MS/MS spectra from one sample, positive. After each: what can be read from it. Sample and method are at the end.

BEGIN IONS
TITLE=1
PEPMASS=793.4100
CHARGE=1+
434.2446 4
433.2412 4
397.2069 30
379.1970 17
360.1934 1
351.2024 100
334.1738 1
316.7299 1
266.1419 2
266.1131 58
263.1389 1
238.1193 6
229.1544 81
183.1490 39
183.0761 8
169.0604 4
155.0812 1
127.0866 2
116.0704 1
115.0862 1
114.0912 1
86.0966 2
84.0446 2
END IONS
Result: Composition C36H57N8O12+; not identified further. (p = 0.93). RT 124 s.
Peak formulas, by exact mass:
  m/z 183.0761 C8H11N2O3+
  m/z 183.1490 C10H19N2O+
  m/z 229.1544 C11H21N2O3+
  m/z 238.1193 C11H16N3O3+
Candidates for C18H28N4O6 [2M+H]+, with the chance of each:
  0.19 CCC(C)C(NC(=O)C1CCCN1C(=O)CNC(=O)C1CCC(=O)N1)C(=O)O (in silico)
  0.03 CC(C)CC(NC(=O)C1CCCN1C(=O)CNC(=O)C1CCC(=O)N1)C(=O)O (in silico)
  0.78 other

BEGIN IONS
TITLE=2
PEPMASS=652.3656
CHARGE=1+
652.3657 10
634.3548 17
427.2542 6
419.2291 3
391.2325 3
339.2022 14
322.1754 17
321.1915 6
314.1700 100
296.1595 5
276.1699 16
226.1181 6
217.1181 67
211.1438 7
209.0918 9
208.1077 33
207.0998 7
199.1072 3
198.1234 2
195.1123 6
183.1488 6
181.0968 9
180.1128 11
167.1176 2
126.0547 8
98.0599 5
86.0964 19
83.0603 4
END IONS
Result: C30H50N7O9+; most likely C30H49N7O9 as [M+H]+. No structure assigned. Class: Polypeptides. (p = 0.98). RT 125 s.
Peak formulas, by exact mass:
  m/z 83.0603 C4H7N2+
  m/z 86.0964 C5H12N+
  m/z 98.0599 C5H8NO+
  m/z 126.0547 C6H8NO2+
  m/z 180.1128 C9H14N3O+
  m/z 181.0968 C9H13N2O2+
  m/z 183.1488 C10H19N2O+
  m/z 195.1123 C10H15N2O2+
  m/z 208.1077 C10H14N3O2+
  m/z 209.0918 C10H13N2O3+
  m/z 211.1438 C11H19N2O2+
  m/z 226.1181 C10H16N3O3+
  m/z 276.1699 C15H22N3O2+
  m/z 427.2542 C20H35N4O6+
  m/z 634.3548 C30H48N7O8+ (H2O lost)
  m/z 652.3657 C30H50N7O9+ (precursor)
Candidates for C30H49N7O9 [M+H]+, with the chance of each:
  0.16 CC(C)CC(NC(=O)C1CCCN1C(=O)C(N)CCC(N)=O)C(=O)N1CCCC1C(=O)N1CCCC1C(=O)NC(C(=O)O)C(C)O (in silico)
  0.84 other

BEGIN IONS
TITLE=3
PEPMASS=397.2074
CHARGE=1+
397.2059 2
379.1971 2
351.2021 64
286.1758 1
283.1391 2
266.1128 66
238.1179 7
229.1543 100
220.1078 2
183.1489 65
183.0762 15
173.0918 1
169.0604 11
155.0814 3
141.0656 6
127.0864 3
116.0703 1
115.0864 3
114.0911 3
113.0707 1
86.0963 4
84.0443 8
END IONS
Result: C18H29N4O6+; most likely C18H28N4O6 as [M+H]+. No structure assigned. (p = 0.96). RT 123 s.
Peak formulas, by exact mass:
  m/z 84.0443 C4H6NO+
  m/z 141.0656 C6H9N2O2+
  m/z 169.0604 C7H9N2O3+
  m/z 183.0762 C8H11N2O3+
  m/z 183.1489 C10H19N2O+
  m/z 229.1543 C11H21N2O3+
  m/z 238.1179 C11H16N3O3+
  m/z 266.1128 C12H16N3O4+
  m/z 351.2021 C17H27N4O4+ (CH2O2 lost)
  m/z 397.2059 C18H29N4O6+ (precursor)
Candidates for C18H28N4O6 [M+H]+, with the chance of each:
  0.18 CCC(C)C(NC(=O)C1CCCN1C(=O)CNC(=O)C1CCC(=O)N1)C(=O)O (in silico)
  0.05 CC(C)CC(NC(=O)C1CCCN1C(=O)CNC(=O)C1CCC(=O)N1)C(=O)O (in silico)
  0.77 other

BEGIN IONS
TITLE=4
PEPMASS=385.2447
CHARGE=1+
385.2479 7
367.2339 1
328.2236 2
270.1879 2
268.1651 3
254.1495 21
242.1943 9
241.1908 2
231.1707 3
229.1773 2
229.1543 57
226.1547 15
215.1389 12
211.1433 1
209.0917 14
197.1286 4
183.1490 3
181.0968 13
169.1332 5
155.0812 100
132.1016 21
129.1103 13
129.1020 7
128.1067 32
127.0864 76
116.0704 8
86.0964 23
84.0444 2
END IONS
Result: C18H33N4O5+; most likely C18H32N4O5 as [M+H]+. No structure assigned. (p = 0.99). RT 126 s.
Peak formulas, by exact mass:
  m/z 86.0964 C5H12N+
  m/z 116.0704 C5H10NO2+
  m/z 127.0864 C6H11N2O+
  m/z 128.1067 C7H14NO+
  m/z 129.1020 C6H13N2O+
  m/z 132.1016 C6H14NO2+
  m/z 155.0812 C7H11N2O2+
  m/z 169.1332 C9H17N2O+
  m/z 181.0968 C9H13N2O2+
  m/z 209.0917 C10H13N2O3+
  m/z 215.1389 C10H19N2O3+
  m/z 226.1547 C11H20N3O2+
  m/z 229.1543 C11H21N2O3+
  m/z 254.1495 C12H20N3O3+
  m/z 385.2479 C18H33N4O5+ (precursor)
Candidates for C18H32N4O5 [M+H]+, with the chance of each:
  0.08 CC(C)CC(NC(=O)C(NC(=O)C1CCCN1C(=O)CN)C(C)C)C(=O)O (in silico)
  0.05 CCC(C)C(NC(=O)C(NC(=O)C1CCCN1C(=O)CN)C(C)C)C(=O)O (in silico)
  0.87 other

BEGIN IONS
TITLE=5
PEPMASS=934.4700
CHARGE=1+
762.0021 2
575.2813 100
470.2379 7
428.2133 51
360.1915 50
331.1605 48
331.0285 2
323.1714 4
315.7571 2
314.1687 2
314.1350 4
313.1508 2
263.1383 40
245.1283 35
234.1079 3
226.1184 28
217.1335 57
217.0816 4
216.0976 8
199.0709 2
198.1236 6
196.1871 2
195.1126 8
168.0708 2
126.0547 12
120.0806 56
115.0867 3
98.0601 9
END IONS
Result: Unknown. RT 125 s.

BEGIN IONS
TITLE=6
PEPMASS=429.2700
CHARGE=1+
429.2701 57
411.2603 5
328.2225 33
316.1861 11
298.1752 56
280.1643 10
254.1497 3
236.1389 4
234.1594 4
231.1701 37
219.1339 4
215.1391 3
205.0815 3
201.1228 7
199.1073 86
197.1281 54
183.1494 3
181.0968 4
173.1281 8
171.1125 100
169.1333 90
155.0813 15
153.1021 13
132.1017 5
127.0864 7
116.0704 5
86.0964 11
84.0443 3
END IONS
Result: Composition C20H37N4O6+; not identified further. Class: Polypeptides. (p = 1.00). RT 126 s.
Peak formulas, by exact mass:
  m/z 86.0964 C5H12N+
  m/z 116.0704 C5H10NO2+
  m/z 127.0864 C6H11N2O+
  m/z 132.1017 C6H14NO2+
  m/z 153.1021 C8H13N2O+
  m/z 155.0813 C7H11N2O2+
  m/z 169.1333 C9H17N2O+
  m/z 171.1125 C8H15N2O2+
  m/z 173.1281 C8H17N2O2+
  m/z 181.0968 C9H13N2O2+
  m/z 197.1281 C10H17N2O2+
  m/z 199.1073 C9H15N2O3+
  m/z 201.1228 C9H17N2O3+
  m/z 231.1701 C11H23N2O3+
  m/z 280.1643 C14H22N3O3+
  m/z 298.1752 C14H24N3O4+
  m/z 316.1861 C14H26N3O5+
  m/z 328.2225 C16H30N3O4+
  m/z 411.2603 C20H35N4O5+ (H2O lost)
  m/z 429.2701 C20H37N4O6+ (precursor)

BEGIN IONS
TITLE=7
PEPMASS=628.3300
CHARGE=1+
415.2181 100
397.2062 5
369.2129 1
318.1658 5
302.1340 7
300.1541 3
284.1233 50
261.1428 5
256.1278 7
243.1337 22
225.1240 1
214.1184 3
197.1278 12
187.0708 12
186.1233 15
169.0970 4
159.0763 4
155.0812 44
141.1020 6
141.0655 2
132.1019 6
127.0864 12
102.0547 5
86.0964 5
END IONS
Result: C27H46N7O10+; most likely C27H45N7O10 as [M+H]+. No structure assigned. (p = 0.97). RT 125 s.
Peak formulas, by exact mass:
  m/z 86.0964 C5H12N+
  m/z 102.0547 C4H8NO2+
  m/z 127.0864 C6H11N2O+
  m/z 132.1019 C6H14NO2+
  m/z 141.1020 C7H13N2O+
  m/z 155.0812 C7H11N2O2+
  m/z 159.0763 C6H11N2O3+
  m/z 186.1233 C8H16N3O2+
  m/z 187.0708 C7H11N2O4+
  m/z 197.1278 C10H17N2O2+
  m/z 256.1278 C11H18N3O4+
  m/z 415.2181 C18H31N4O7+
Candidates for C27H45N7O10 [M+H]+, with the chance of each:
  0.08 CCC(C)C(NC(=O)C(CCC(=O)O)NC(=O)CNC(=O)C1CCCN1C(=O)C(NC(=O)C(N)CC(N)=O)C(C)C)C(=O)O (in silico)
  0.03 CC(C)CC(NC(=O)C(CCC(=O)O)NC(=O)CNC(=O)C1CCCN1C(=O)C(NC(=O)C(N)CC(N)=O)C(C)C)C(=O)O (in silico)
  0.89 other

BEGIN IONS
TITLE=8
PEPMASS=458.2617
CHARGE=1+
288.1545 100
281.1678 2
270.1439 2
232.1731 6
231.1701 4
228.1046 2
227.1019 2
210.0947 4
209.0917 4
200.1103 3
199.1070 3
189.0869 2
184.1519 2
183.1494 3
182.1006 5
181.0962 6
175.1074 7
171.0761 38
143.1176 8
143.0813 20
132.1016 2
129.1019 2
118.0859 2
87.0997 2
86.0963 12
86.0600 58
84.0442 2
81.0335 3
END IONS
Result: C20H36N5O7+; most likely C20H35N5O7 as [M+H]+. No structure assigned. Class: Carboxylic acids and derivatives. (p = 0.98). RT 124 s.
Peak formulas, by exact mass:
  m/z 86.0600 C4H8NO+
  m/z 86.0963 C5H12N+
  m/z 143.0813 C6H11N2O2+
  m/z 143.1176 C7H15N2O+
  m/z 171.0761 C7H11N2O3+
  m/z 175.1074 C7H15N2O3+
  m/z 181.0962 C9H13N2O2+
  m/z 209.0917 C10H13N2O3+
  m/z 231.1701 C11H23N2O3+
  m/z 288.1545 C12H22N3O5+

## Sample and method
Sample origin: Pseudomonas
Mass spectrometer: Q Exactive
Study design: Bioactivity-guided fractionation of a crude Pseudomonas extract. The extract was separated by solid-phase extraction steps and numbered fractions, which were analysed by LC-MS/MS.
Data set: Fractions Pseudomonas
